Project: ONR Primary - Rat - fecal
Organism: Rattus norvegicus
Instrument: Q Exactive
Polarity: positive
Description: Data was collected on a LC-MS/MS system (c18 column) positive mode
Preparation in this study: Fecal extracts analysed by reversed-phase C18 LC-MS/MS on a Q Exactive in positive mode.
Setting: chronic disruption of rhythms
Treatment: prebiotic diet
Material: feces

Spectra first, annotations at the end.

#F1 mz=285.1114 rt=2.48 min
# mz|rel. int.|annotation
66.8829|5|
70.0654|7|
110.9359|7|
123.0439|100|C7H7O2+
137.0597|9|C8H9O2+
147.0440|7|C9H7O2+
149.0596|16|C9H9O2+
155.0701|10|C8H11O3+
161.0600|30|C10H9O2+
175.0757|7|C11H11O2+
225.0539|10|C14H9O3+ (C3H8O lost)
225.0908|34|C15H13O2+ (C2H4O2 lost)
239.1448|7|
253.0860|26|C16H13O3+ (CH4O lost)
267.1009|10|C17H15O3+ (H2O lost)
285.1115|94|C17H17O4+ (precursor)
#F2 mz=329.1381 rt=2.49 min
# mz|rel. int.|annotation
61.9524|6|
72.0809|7|
120.9941|6|
123.0441|34|C7H7O2+
137.0594|8|C8H9O2+
149.0598|100|C9H9O2+
163.0759|7|C10H11O2+
175.0753|16|C11H11O2+
177.0907|10|C11H13O2+
203.8103|7|
267.8890|8|
285.1124|47|C17H17O4+ (C2H4O lost)
311.1242|11|
311.1999|16|
#F3 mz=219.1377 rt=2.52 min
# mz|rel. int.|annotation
159.1168|100|C12H15+ (C2H4O2 lost)
160.0520|26|
160.0749|27|
170.1321|18|
172.9527|27|
191.1431|25|C13H19O+ (CO lost)
201.1275|36|C14H17O+ (H2O lost)
219.1376|81|C14H19O2+ (precursor)
#F4 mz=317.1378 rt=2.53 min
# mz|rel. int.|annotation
123.0440|100|C7H7O2+
137.0599|6|C8H9O2+
149.0596|25|C9H9O2+
151.0754|7|C9H11O2+
158.1173|4|
161.0599|6|C10H9O2+
163.0758|16|C10H11O2+
175.0753|75|C11H11O2+
189.0918|11|C12H13O2+
281.1187|6|
281.1905|4|
299.1270|34|C18H19O4+ (H2O lost)
#F5 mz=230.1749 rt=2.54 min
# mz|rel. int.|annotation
55.0547|18|C4H7+
70.0654|26|C4H8N+
83.0491|5|C5H7O+
84.9597|6|
95.0854|6|C7H11+
100.0757|44|C5H10NO+
101.0599|33|C5H9O2+
130.1223|32|C7H16NO+
192.9113|4|
212.1643|100|C12H22NO2+ (H2O lost)
213.1675|7|
230.1752|67|C12H24NO3+ (precursor)
#F6 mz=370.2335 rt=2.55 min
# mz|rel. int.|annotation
95.0601|6|C5H7N2+
110.0712|55|C5H8N3+
112.0871|4|C5H10N3+
156.0768|26|C6H10N3O2+
324.2291|20|C17H30N3O3+ (CH2O2 lost)
370.2333|100|C18H32N3O5+ (precursor)
#F7 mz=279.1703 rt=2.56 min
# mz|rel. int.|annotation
72.0811|4|C4H10N+
86.0965|100|C5H12N+
114.0913|21|C6H12NO+
120.0809|4|C8H10N+
124.0866|8|
131.1178|23|C6H15N2O+
156.0111|8|
204.0433|18|
220.1333|4|C13H18NO2+ (C2H5NO lost)
279.1691|5|C15H23N2O3+ (precursor)
#F8 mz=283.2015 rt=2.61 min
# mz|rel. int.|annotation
57.0703|5|C4H9+
58.9212|5|
63.0730|5|
82.0652|96|C5H8N+
84.0808|100|C5H10N+
85.0840|6|
89.0597|7|
98.0601|6|C5H8NO+
127.9684|5|
130.0865|20|C6H12NO2+
136.0758|28|C8H10NO+
147.0803|6|C10H11O+
173.0959|22|C12H13O+
197.2464|6|
219.1852|34|C14H23N2+ (CH2O2 + H2O lost)
237.1956|52|C14H25N2O+ (CH2O2 lost)
283.2000|44|C15H27N2O3+ (precursor)
#F9 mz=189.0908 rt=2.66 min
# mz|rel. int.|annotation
74.0801|6|
88.8903|6|
91.0543|15|C7H7+ (C5H6O2 lost)
105.0702|8|C8H9+ (C4H4O2 lost)
107.0492|8|C7H7O+ (C5H6O lost)
117.0696|9|C9H9+ (C3H4O2 lost)
129.0701|7|C10H9+ (C2H4O2 lost)
131.0855|16|C10H11+ (C2H2O2 lost)
133.1013|8|C10H13+ (C2O2 lost)
143.0860|37|C11H11+ (CH2O2 lost)
145.1005|8|C11H13+ (CO2 lost)
147.0807|14|C10H11O+ (C2H2O lost)
159.0801|59|C11H11O+ (CH2O lost)
161.0959|38|C11H13O+ (CO lost)
166.9445|8|
171.0806|35|C12H11O+ (H2O lost)
189.0905|100|C12H13O2+ (precursor)
#F10 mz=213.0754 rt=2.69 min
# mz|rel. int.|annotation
70.0655|20|
79.0544|5|C6H7+
83.0859|12|C6H11+
88.0761|9|
93.0703|9|C7H9+
107.0494|4|C7H7O+
121.1014|9|
125.0600|8|C7H9O2+ (C3H4O3 lost)
131.0856|4|
135.0441|24|C8H7O2+ (C2H6O3 lost)
149.0966|5|
153.0542|20|C8H9O3+ (C2H4O2 lost)
163.0388|4|C9H7O3+ (CH6O2 lost)
167.0708|11|C9H11O3+ (CH2O2 lost)
194.1172|5|
195.0650|100|C10H11O4+ (H2O lost)
195.1022|9|
213.0762|13|C10H13O5+ (precursor)
#F11 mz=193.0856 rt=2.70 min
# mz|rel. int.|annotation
58.0656|9|
91.0542|14|C7H7+
105.0699|24|C8H9+ (C3H4O3 lost)
107.0491|4|C7H7O+ (C4H6O2 lost)
109.0648|4|C7H9O+ (C4H4O2 lost)
119.0856|18|C9H11+ (C2H2O3 lost)
123.0805|6|C8H11O+ (C3H2O2 lost)
123.0915|18|
133.0648|27|C9H9O+ (C2H4O2 lost)
133.1012|16|
135.0439|25|C8H7O2+ (C3H6O lost)
147.0803|92|C10H11O+ (CH2O2 lost)
147.1167|5|
151.0754|9|C9H11O2+ (C2H2O lost)
165.0912|8|C10H13O2+ (CO lost)
175.0752|6|C11H11O2+ (H2O lost)
175.1111|4|
193.0858|100|C11H13O3+ (precursor)
#F12 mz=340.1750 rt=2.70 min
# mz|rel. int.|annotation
60.0811|11|C3H10N+
85.0284|100|C4H5O2+
105.0698|15|C8H9+
117.0696|6|C9H9+
133.0647|48|C9H9O+
144.1017|7|C7H14NO2+
161.0597|14|C10H9O2+
263.0914|9|C14H15O5+ (C3H11NO lost)
281.1013|10|C14H17O6+ (C3H9N lost)
340.1755|57|C17H26NO6+ (precursor)
#F13 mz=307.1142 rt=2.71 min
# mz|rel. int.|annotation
109.0653|6|C7H9O+
245.1157|14|C13H18NaO3+ (CH2O3 lost)
289.1041|100|C14H18NaO5+ (H2O lost)
290.1081|5|
307.1152|83|C14H20NaO6+ (precursor)
#F14 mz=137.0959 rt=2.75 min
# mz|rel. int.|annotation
55.0183|27|C3H3O+ (C6H10 lost)
67.0545|36|C5H7+ (C4H6O lost)
69.0337|17|C4H5O+ (C5H8 lost)
70.9421|4|
79.0544|22|C6H7+ (C3H6O lost)
81.0339|2|C5H5O+ (C4H8 lost)
81.0700|56|C6H9+ (C3H4O lost)
91.0541|47|C7H7+ (C2H6O lost)
93.0698|49|C7H9+ (C2H4O lost)
95.0492|8|C6H7O+ (C3H6 lost)
95.0855|40|C7H11+ (C2H2O lost)
109.0645|24|C7H9O+ (C2H4 lost)
109.1012|21|C8H13+ (CO lost)
114.9707|4|
119.0854|36|C9H11+ (H2O lost)
137.0961|100|C9H13O+ (precursor)
#F15 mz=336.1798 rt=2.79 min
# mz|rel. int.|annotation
107.0490|6|C7H7O+
131.0490|10|C9H7O+
133.0646|69|C9H9O+
145.0646|23|C10H9O+
147.0801|5|C10H11O+
171.0803|16|C12H11O+
237.0909|6|C16H13O2+ (C2H13NO3 lost)
265.1219|100|C18H17O2+ (H9NO3 lost)
266.1250|9|
283.1326|5|C18H19O3+ (2 H2O + NH3 lost)
#F16 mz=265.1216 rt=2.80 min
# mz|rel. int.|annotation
105.0699|1|C8H9+
107.0490|7|C7H7O+
121.0647|1|C8H9O+
131.0490|14|C9H7O+
133.0647|20|C9H9O+
134.0680|1|
143.0853|1|C11H11+
145.0647|14|C10H9O+
171.0803|15|C12H11O+ (C6H6O lost)
172.0838|1|
209.0958|1|C15H13O+ (C3H4O lost)
223.0763|1|C15H11O2+ (C3H6 lost)
236.0830|3|C16H12O2+•
237.0909|3|C16H13O2+ (C2H4 lost)
237.1269|3|C17H17O+ (CO lost)
247.1119|2|C18H15O+ (H2O lost)
250.0986|1|
265.1219|100|C18H17O2+ (precursor)
#F17 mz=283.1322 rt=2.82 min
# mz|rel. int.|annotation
107.0489|19|C7H7O+
121.0646|9|C8H9O+
131.0490|14|C9H7O+
133.0647|33|C9H9O+
145.0647|43|C10H9O+
147.0803|32|C10H11O+
171.0803|29|C12H11O+
236.0830|6|
237.0914|11|C16H13O2+ (C2H6O lost)
237.1274|7|C17H17O+ (CH2O2 lost)
239.1076|11|C16H15O2+ (C2H4O lost)
265.1221|100|C18H17O2+ (H2O lost)
266.1257|9|
283.1289|6|
#F18 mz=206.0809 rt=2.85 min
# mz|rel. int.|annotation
91.0538|4|
118.0651|93|C8H8N+ (piece *c1c[nH]c2ccccc12)
130.0648|57|C9H8N+ indolylmethyl (quinolinium)
131.0725|6|
132.0810|21|C9H10N+ (piece *Cc1c[nH]c2ccccc12)
144.0809|15|C10H10N+ (CH2O3 lost)
145.1009|7|
146.0598|57|C9H8NO+ (C2H4O2 lost)
147.0801|20|
160.0755|100|C10H10NO+ (CH2O2 lost)
161.0956|7|
165.1020|8|
170.0598|43|C11H8NO+ (2 H2O lost)
188.0706|96|C11H10NO2+ (H2O lost)
189.0909|6|
206.0809|74|C11H12NO3+ (precursor)
#F19 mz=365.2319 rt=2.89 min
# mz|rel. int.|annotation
81.0699|20|C6H9+
107.0855|20|C8H11+
131.0852|20|C10H11+
133.1009|18|C10H13+
145.1010|24|C11H13+
157.1009|25|C12H13+
159.1169|18|C12H15+
239.1797|26|C18H23+
251.1796|24|C19H23+
257.1899|38|
265.1950|21|C20H25+
283.2047|22|C20H27O+ (CH6O4 lost)
289.2156|17|
293.1891|20|C21H25O+ (H8O4 lost)
311.1999|100|C21H27O2+ (3 H2O lost)
329.2109|52|C21H29O3+ (2 H2O lost)
347.2214|47|C21H31O4+ (H2O lost)
365.2326|55|C21H33O5+ (precursor)
#F20 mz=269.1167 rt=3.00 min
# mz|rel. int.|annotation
107.0491|100|C7H7O+
121.0645|4|C8H9O+
133.0648|8|C9H9O+
137.0594|4|C8H9O2+
149.0597|15|C9H9O2+
161.0596|9|C10H9O2+
175.0751|9|C11H11O2+ (C6H6O lost)
181.0642|4|C13H9O+ (C4H8O2 lost)
191.0849|4|C15H11+ (C2H6O3 lost)
209.0600|14|C14H9O2+ (C3H8O lost)
209.0961|23|C15H13O+ (C2H4O2 lost)
219.0798|5|C16H11O+ (CH6O2 lost)
237.0908|21|C16H13O2+ (CH4O lost)
251.1068|13|C17H15O2+ (H2O lost)
269.1164|80|C17H17O3+ (precursor)

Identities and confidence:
F1 (285.1114): The ion is C17H17O4+.
F2 (329.1381): The ion is C19H21O5+. Confidence 0.99.
F3 (219.1377): The ion is C14H19O2+. Confidence 0.98.
F4 (317.1378): The ion is C18H21O5+.
F5 (230.1749): The ion is C12H24NO3+.
F6 (370.2335): Ion formula probably C18H32N3O5+. Class: Carboxylic acids and derivatives. Confidence 0.84.
F7 (279.1703): Ion C15H23N2O3+, likely [M+H]+ of C15H22N2O3; structure open. Class: Carboxylic acids and derivatives. Confidence 0.97.
Candidates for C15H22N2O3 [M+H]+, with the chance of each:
H-Ile-Phe, CCC(C)C(N)C(=O)NC(Cc1ccccc1)C(=O)O 16%
H-Leu-Phe-OH, CC(C)CC(N)C(=O)NC(Cc1ccccc1)C(=O)O 12%
something else 72%
F8 (283.2015): The ion is C15H27N2O3+. Class: Carboxylic acids and derivatives.
F9 (189.0908): The ion is C12H13O2+.
F10 (213.0754): Formula C10H12O5 ([M+H]+), rings plus double bonds: 5. No structure assigned.
F11 (193.0856): The ion is C11H13O3+. Confidence 1.00.
F12 (340.1750): The ion is C17H26NO6+. Class: Fatty Acyls. Confidence 1.00.
F13 (307.1142): The ion is C14H20NaO6+. Confidence 0.98.
F14 (137.0959): The ion is C9H13O+.
F15 (336.1798): Ion C18H26NO5+, likely [M+NH4]+ of C18H22O5; structure open.
F16 (265.1216): The ion is C18H17O2+. Co-elutes with F15, which gives this ion as a fragment: possibly formed in the source.
F17 (283.1322): The ion is C18H19O3+. Confidence 1.00.
F18 (206.0809): Indolelactic acid, C11H11NO3, [M+H]+, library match (level 2). SMILES O=C(O)C(O)Cc1c[nH]c2ccccc12. (Organoheterocyclic compounds / Indoles and derivatives)
F19 (365.2319): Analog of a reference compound (CC(CCC(=O)O)C1CCC2C3C(=O)C(O)C4CC(O)CCC4(C)C3CCC12C); mass difference -42.0470, -C3H6. 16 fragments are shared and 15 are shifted. So [M+H]+ of C21H32O5. The formula is firmer than the structure.
F20 (269.1167): The ion is C17H17O3+. Confidence 1.00.
